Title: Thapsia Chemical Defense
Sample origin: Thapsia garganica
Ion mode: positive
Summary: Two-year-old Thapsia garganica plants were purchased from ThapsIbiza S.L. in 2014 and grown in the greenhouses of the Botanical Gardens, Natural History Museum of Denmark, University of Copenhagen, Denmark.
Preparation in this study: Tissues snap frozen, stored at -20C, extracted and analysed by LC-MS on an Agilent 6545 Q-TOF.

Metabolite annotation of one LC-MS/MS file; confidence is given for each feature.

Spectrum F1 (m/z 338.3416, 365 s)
strong (>30%): 41.038 [C3H5+] 43.054 [C3H7+] 55.054 [C4H7+] 57.069 [C4H9+] 69.069 [C5H9+]
medium (5-30%): 55.016 63.023 [C5H3+] 71.086 [C5H11+] 72.068 79.053 81.070 [C6H9+] 83.084 [C6H11+] 95.085 [C7H11+] 97.100 [C7H13+]
Composition C22H44NO+; not identified further. Class: Fatty Acyls. Estimated probability 1.00.

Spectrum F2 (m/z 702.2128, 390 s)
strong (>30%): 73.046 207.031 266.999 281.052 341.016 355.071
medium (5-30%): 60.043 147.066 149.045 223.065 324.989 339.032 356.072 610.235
Unknown.

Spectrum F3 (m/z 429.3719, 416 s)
strong (>30%): 165.091 [C10H13O2+] 429.373 [C29H49O2+ precursor]
medium (5-30%): 71.085 [C5H11+] 72.087 97.102 109.100 [C8H13+] 163.110 [C11H15O+] 166.098 176.083 177.090 [C11H13O2+] 179.106 [C11H15O2+] 191.107 [C12H15O2+]
weak (<5%): 95.085 145.100
Composition C29H49O2+; not identified further. Class: Prenol lipids. Estimated probability 0.98.
Chance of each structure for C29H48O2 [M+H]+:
- Cc1c(C)c2c(c(C)c1O)CCC(C)(C=CCC(C)CCCC(C)CCCC(C)C)O2 26%
- none of these 74%

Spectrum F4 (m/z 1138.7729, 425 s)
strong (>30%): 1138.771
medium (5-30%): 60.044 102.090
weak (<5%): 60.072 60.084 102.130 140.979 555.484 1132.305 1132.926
Unassigned.

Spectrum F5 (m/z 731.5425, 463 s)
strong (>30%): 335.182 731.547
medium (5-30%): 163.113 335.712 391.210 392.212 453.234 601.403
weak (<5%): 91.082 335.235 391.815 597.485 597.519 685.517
Unassigned.

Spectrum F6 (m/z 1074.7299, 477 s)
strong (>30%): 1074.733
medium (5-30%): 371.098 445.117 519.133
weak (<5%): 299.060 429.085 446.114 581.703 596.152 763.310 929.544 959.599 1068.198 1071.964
Not annotated.

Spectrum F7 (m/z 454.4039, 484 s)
strong (>30%): 55.055 [C4H7+] 69.069 [C5H9+] 83.085 [C6H11+]
medium (5-30%): 43.018 [C2H3O+] 43.054 [C3H7+] 60.045 [C2H6NO+] 70.064 [C4H8N+] 79.053 [C6H7+] 81.070 [C6H9+] 84.089 93.071 97.102 [C7H13+] 135.117 [C10H15+]
weak (<5%): 71.084 [C5H11+]
Best ion formula, uncertain: C31H52NO+. Estimated probability 0.84.
